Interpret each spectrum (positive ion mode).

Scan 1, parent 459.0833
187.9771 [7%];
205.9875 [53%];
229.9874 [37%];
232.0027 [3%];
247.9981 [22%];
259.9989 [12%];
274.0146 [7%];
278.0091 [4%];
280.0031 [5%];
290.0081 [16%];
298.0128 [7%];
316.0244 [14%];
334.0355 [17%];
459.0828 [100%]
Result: Not annotated. RT = 2.8 min

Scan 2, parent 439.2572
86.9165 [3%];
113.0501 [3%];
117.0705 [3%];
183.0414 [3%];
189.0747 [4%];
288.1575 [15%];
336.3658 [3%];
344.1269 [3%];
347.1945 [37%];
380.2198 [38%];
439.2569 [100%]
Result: Not annotated. RT = 4.0 min

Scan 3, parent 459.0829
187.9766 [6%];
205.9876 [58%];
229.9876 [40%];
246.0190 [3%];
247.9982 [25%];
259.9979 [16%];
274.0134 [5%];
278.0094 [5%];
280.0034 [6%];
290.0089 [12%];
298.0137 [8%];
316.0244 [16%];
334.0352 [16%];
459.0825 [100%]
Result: Unknown. RT = 2.7 min

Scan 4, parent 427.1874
103.0541 [9%] "C8H7+";
117.0701 [20%] "C9H9+";
120.0809 [96%] "C8H10N+";
141.0701 [21%] "C11H9+";
156.0809 [85%] "C11H10N+";
158.0967 [83%] "C11H12N+";
162.0916 [63%] "C10H12NO+";
166.0864 [7%] "C9H12NO2+";
174.0915 [23%] "C11H12NO+";
184.0760 [16%] "C12H10NO+";
185.0597 [14%] "C12H9O2+";
190.0856 [21%] "C11H12NO2+";
202.0865 [100%] "C12H12NO2+";
203.0705 [49%] "C12H11O3+"
Result: Ion C23H27N2O6+, likely [M+H]+ of C23H26N2O6; structure open. RT = 2.8 min

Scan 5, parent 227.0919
81.0701 [2%];
90.9769 [1%];
105.0699 [6%] "C8H9+";
109.0284 [3%];
109.0648 [2%];
123.0805 [1%];
127.0391 [4%] "C6H7O3+";
151.0755 [100%] "C9H11O2+ (C2H4O3 lost)";
167.0343 [1%];
167.0704 [4%];
177.0548 [4%];
183.1017 [41%] "C10H15O3+ (CO2 lost)";
191.0704 [1%];
209.0810 [13%] "C11H13O4+ (H2O lost)"
Result: Ion C11H15O5+, likely [M+H]+ of C11H14O5; structure open. RT = 2.5 min.
Possible structures for C11H14O5 [M+H]+ (probability): COC1=CC(=O)OC2(C)OCC(C)C(O)=C12 (0.18) | Sarracenin, COC(=O)C1=COC2OC3CC1C2C(C)O3 (0.11) | COC(=O)C1=COC2OC3OC(C)CC2C13 (0.06) | COC(=O)C1=COC(C)C2COC(=O)CC12 (0.03) | other (0.62)

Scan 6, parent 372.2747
79.0546 [2%];
81.0701 [5%] "C6H9+";
93.0699 [2%];
95.0855 [8%] "C7H11+";
102.0551 [34%] "C4H8NO2+";
109.1012 [4%] "C8H13+";
119.0856 [3%];
120.0656 [100%] "C4H10NO3+";
121.1017 [3%];
133.1011 [3%];
135.1170 [3%];
161.1331 [4%] "C12H17+";
336.2542 [3%];
354.2643 [21%] "C20H36NO4+ (H2O lost)"
Result: Ion C20H38NO5+, likely [M+H]+ of C20H37NO5; structure open. RT = 4.4 min.
Possible structures for C20H37NO5 [M+H]+ (probability): CCCCCCCCC(=O)CCCCCCC(=O)NC(C(=O)O)C(C)O (in silico) (0.05) | other (0.95)

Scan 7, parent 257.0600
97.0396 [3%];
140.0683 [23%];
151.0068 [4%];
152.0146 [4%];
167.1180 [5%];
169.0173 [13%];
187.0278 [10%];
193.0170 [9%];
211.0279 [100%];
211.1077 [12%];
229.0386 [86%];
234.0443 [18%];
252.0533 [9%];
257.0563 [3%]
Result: Unassigned. RT = 2.6 min

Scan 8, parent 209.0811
84.9599 [39%];
102.9702 [9%];
121.0841 [5%];
125.0234 [13%] "C6H5O3+ (C5H8O lost)";
125.9864 [5%];
135.0441 [5%] "C8H7O2+ (C3H6O2 lost)";
143.9969 [9%];
145.0006 [8%];
167.0340 [45%] "C8H7O4+ (C3H6 lost)";
167.0704 [43%] "C9H11O3+ (C2H2O lost)";
177.0548 [11%] "C10H9O3+ (CH4O lost)";
191.0703 [10%] "C11H11O3+ (H2O lost)";
191.1181 [4%];
209.0810 [100%] "precursor"
Result: Composition C11H13O4+; not identified further. Another ion of the same compound would help confirm this. RT = 2.4 min

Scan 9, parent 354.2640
79.0544 [3%] "C6H7+";
81.0702 [5%] "C6H9+";
88.0395 [12%] "C3H6NO2+";
93.0699 [4%] "C7H9+";
95.0854 [10%] "C7H11+";
106.0500 [100%] "C3H8NO3+";
109.1014 [7%] "C8H13+";
121.1015 [3%];
135.1164 [3%];
161.1325 [4%];
250.1888 [3%];
257.2104 [3%];
336.2548 [3%] "C20H34NO3+ (H2O lost)";
354.2646 [14%] "precursor"
Result: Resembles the [M+H]+ spectrum of Ser-C17:0 (CCCCCCCCCCCCCCCCC(=O)NC(CO)C(=O)O, m/z 358.2952); the precursor differs by -H4. Formula C20H35NO4, [M+H]+. Likely change: four fewer hydrogens (two more double bonds or rings). Treat the relationship as a lead only. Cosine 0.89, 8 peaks. RT = 4.5 min

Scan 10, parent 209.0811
84.9599 [20%];
102.9703 [4%];
125.0236 [8%] "C6H5O3+ (C5H8O lost)";
135.0441 [10%] "C8H7O2+ (C3H6O2 lost)";
137.1073 [3%];
143.9969 [6%];
149.0596 [3%] "C9H9O2+ (C2H4O2 lost)";
163.1230 [16%];
167.0338 [14%] "C8H7O4+ (C3H6 lost)";
167.0704 [52%] "C9H11O3+ (C2H2O lost)";
177.0548 [50%] "C10H9O3+ (CH4O lost)";
191.0702 [13%] "C11H11O3+ (H2O lost)";
191.1179 [9%];
209.0809 [100%] "precursor"
Result: Composition C11H13O4+; not identified further. RT = 2.5 min

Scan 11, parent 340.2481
79.0546 [3%] "C6H7+";
81.0702 [7%] "C6H9+";
88.0395 [11%] "C3H6NO2+";
93.0701 [3%] "C7H9+";
95.0856 [17%] "C7H11+";
97.0650 [3%] "C6H9O+";
106.0500 [100%] "C3H8NO3+";
107.0857 [4%] "C8H11+";
109.1016 [7%] "C8H13+";
121.1009 [6%] "C9H13+";
135.1169 [5%] "C10H15+";
161.1327 [7%] "C12H17+";
217.1960 [2%] "C16H25+";
340.2484 [19%] "precursor"
Result: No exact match. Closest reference: FA 18:2 amide of serine ([M+H]+ 368.2795), shifted by -28.0313 (-C2H4). Likely C19H33NO4, observed as [M+H]+. Probably C2H4 fewer (chain two carbons shorter); the site is not known. Treat the relationship as a lead only. RT = 4.0 min

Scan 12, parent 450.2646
95.0494 [22%] "C6H7O+";
119.0860 [18%] "C9H11+";
136.1123 [28%] "C9H14N+";
140.0709 [17%] "C7H10NO2+";
143.0856 [13%] "C11H11+";
147.0805 [11%] "C10H11O+";
162.0917 [10%] "C10H12NO+";
164.1071 [20%] "C10H14NO+";
171.1175 [20%] "C13H15+";
181.1011 [14%] "C14H13+";
182.1181 [100%] "C10H16NO2+";
209.1327 [20%] "C16H17+";
223.1487 [18%] "C17H19+";
251.1440 [10%] "C18H19O+"
Result: Composition C28H36NO4+; not identified further. RT = 3.5 min

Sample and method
Organism: Bacillus subtilis
MS platform: Q Exactive
Dataset: Bacillus-Fungus interaction IV
MassIVE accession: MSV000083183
